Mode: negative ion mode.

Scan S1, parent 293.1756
strong (>30%): 221.154 [C14H21O2- (C3H4O2 lost)] 236.105 [C13H16O4-•] 293.177 [C17H25O4- precursor]
medium (5-30%): 85.087 182.054 220.147 [C14H20O2-•] 291.353
Which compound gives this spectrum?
Ion C17H25O4-, likely [M-H]- of C17H26O4; structure open. (p = 0.97). tR 21 s. CE 25.
Ranked candidates for C17H26O4 [M-H]-: CC(C)(C)C1=CC(O)(CCC(=O)O)C=C(C(C)(C)C)C1=O (36%) | CCOC(=O)C1=CC(O)(C(C)(C)C)C(=O)C(C(C)(C)C)=C1 (4%) | (3,5-ditert-butyl-4-hydroxyphenyl) 3-hydroxypropanoate, CC(C)(C)c1cc(OC(=O)CCO)cc(C(C)(C)C)c1O (4%) | none of these (56%)

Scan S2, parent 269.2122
strong (>30%): 269.212 [C16H29O3- precursor]
medium (5-30%): 225.222 [C15H29O- (CO2 lost)]
weak (<5%): 200.879
What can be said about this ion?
Ion formula C16H29O3-; adduct and structure open. (p = 0.97). tR 27 s. CE 25.

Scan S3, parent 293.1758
strong (>30%): 221.154 [C14H21O2- (C3H4O2 lost)] 236.105 [C13H16O4-•] 293.177 [C17H25O4- precursor]
medium (5-30%): 97.952 108.035 218.879 220.146 [C14H20O2-•]
What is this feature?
Ion C17H25O4-, likely [M-H]- of C17H26O4; structure open. (p = 0.97). tR 37 s. CE 25.
Ranked candidates for C17H26O4 [M-H]-: CC(C)(C)C1=CC(O)(CCC(=O)O)C=C(C(C)(C)C)C1=O (36%) | CCOC(=O)C1=CC(O)(C(C)(C)C)C(=O)C(C(C)(C)C)=C1 (4%) | (3,5-ditert-butyl-4-hydroxyphenyl) 3-hydroxypropanoate, CC(C)(C)c1cc(OC(=O)CCO)cc(C(C)(C)C)c1O (4%) | none of these (56%)

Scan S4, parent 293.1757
strong (>30%): 221.154 [C14H21O2- (C3H4O2 lost)] 236.106 [C13H16O4-•] 293.177 [C17H25O4- precursor]
medium (5-30%): 106.924 154.946 192.862 193.158 252.283
Best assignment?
Ion C17H25O4-, likely [M-H]- of C17H26O4; structure open. (p = 0.96). tR 45 s. CE 25.
Ranked candidates for C17H26O4 [M-H]-: CC(C)(C)C1=CC(O)(CCC(=O)O)C=C(C(C)(C)C)C1=O (36%) | CCOC(=O)C1=CC(O)(C(C)(C)C)C(=O)C(C(C)(C)C)=C1 (4%) | (3,5-ditert-butyl-4-hydroxyphenyl) 3-hydroxypropanoate, CC(C)(C)c1cc(OC(=O)CCO)cc(C(C)(C)C)c1O (4%) | none of these (56%)

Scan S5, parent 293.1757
strong (>30%): 221.154 [C14H21O2- (C3H4O2 lost)] 236.105 [C13H16O4-•] 293.177 [C17H25O4- precursor]
medium (5-30%): 144.899 160.064 177.826 220.145 229.784
What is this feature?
Ion C17H25O4-, likely [M-H]- of C17H26O4; structure open. (p = 0.97). tR 53 s. CE 25.
Ranked candidates for C17H26O4 [M-H]-: CC(C)(C)C1=CC(O)(CCC(=O)O)C=C(C(C)(C)C)C1=O (36%) | CCOC(=O)C1=CC(O)(C(C)(C)C)C(=O)C(C(C)(C)C)=C1 (4%) | (3,5-ditert-butyl-4-hydroxyphenyl) 3-hydroxypropanoate, CC(C)(C)c1cc(OC(=O)CCO)cc(C(C)(C)C)c1O (4%) | none of these (56%)

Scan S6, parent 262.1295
strong (>30%): 130.087 [C6H12NO2- (C5H8O4 lost)]
medium (5-30%): 101.023 [C4H5O3- (C7H15NO3 lost)] 172.097 [C8H14NO3- (C3H6O3 lost)] 202.108 [C9H16NO4- (C2H4O2 lost)]
Which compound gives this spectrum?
Ion C11H20NO6-, likely [M-H]- of C11H21NO6; structure open. Class: Carboxylic acids and derivatives. (p = 0.99). tR 68 s. CE 25.
Ranked candidates for C11H21NO6 [M-H]-: CC(C)CC(NCC(=O)C(O)C(O)CO)C(=O)O (17%) | CCC(C)C(NCC(=O)C(O)C(O)CO)C(=O)O (5%) | none of these (78%)

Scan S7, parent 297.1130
strong (>30%): 297.113 [C18H17O4- precursor]
medium (5-30%): 253.123 [C17H17O2- (CO2 lost)]
weak (<5%): 101.023 107.049 [C7H7O- (C11H10O3 lost)] 119.049 [C8H7O- (C10H10O3 lost)] 121.064 128.958 163.061 164.071 165.055 [C9H9O3- (C9H8O lost)] 165.074 189.055 [C11H9O3- (C7H8O lost)] 251.107 [C17H15O2- (CH2O2 lost)] 282.052
Annotation?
Ion formula C18H17O4-; adduct and structure open. (p = 1.00). tR 70 s. CE 25.

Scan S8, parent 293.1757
strong (>30%): 221.154 [C14H21O2- (C3H4O2 lost)] 236.105 [C13H16O4-•]
medium (5-30%): 220.146 [C14H20O2-•] 293.176 [C17H25O4- precursor]
Which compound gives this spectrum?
Ion formula C17H25O4-; adduct and structure open. (p = 1.00). tR 70 s. CE 25.

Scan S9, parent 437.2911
strong (>30%): 391.286 [C24H39O4- (CH2O2 lost)]
medium (5-30%): 301.222 353.233 [C20H33O5- (C5H8O lost)] 437.294 [C25H41O6- precursor]
What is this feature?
Ion formula C25H41O6-; adduct and structure open. (p = 1.00). tR 70 s. CE 25.

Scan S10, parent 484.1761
strong (>30%): 189.069 [C7H13N2O2S-] 408.159 [C19H26N3O5S- (C2H4O3 lost)]
medium (5-30%): 110.942 215.081 [C12H11N2O2-] 231.219 299.208 301.226 420.159 [C20H26N3O5S- (CH2O2 + H2O lost)] 442.976
What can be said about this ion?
Ion formula C21H30N3O8S-; adduct and structure open. (p = 0.98). tR 73 s. CE 25.

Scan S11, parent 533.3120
strong (>30%): 487.306 [C29H43O6- (CH2O2 lost)]
medium (5-30%): 407.297 425.306 [C28H41O3- (C2H4O5 lost)] 533.312 [C30H45O8- precursor]
What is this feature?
Ion formula C30H45O8-; adduct and structure open. (p = 0.99). tR 73 s. CE 25.

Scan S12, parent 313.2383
strong (>30%): 313.238 [C18H33O4- precursor]
medium (5-30%): 129.091 [C7H13O2- (C11H20O2 lost)] 183.138 [C11H19O2- (C7H14O2 lost)] 295.228 [C18H31O3- (H2O lost)]
weak (<5%): 75.008 99.081 [C6H11O-] 195.138 [C12H19O2- (C6H14O2 lost)] 201.113 277.217 [C18H29O2- (2 H2O lost)]
Best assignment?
FA 18:1;O2, C18H34O4, [M-H]- (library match). The places of the oxygens and of any double bond are not determined. tR 76 s. CE 25.

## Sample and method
Species: Mus musculus
Instrument: Thermo Q Exactive Plus Orbitrap
Study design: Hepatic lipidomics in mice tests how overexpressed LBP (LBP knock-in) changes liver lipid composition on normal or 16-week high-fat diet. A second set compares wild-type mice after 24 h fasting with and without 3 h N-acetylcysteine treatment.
Material: liver
Genotype: wild type
Method: negative mode, reversed phase C18
Treatment: 24 h fasting, no NAC
Sample: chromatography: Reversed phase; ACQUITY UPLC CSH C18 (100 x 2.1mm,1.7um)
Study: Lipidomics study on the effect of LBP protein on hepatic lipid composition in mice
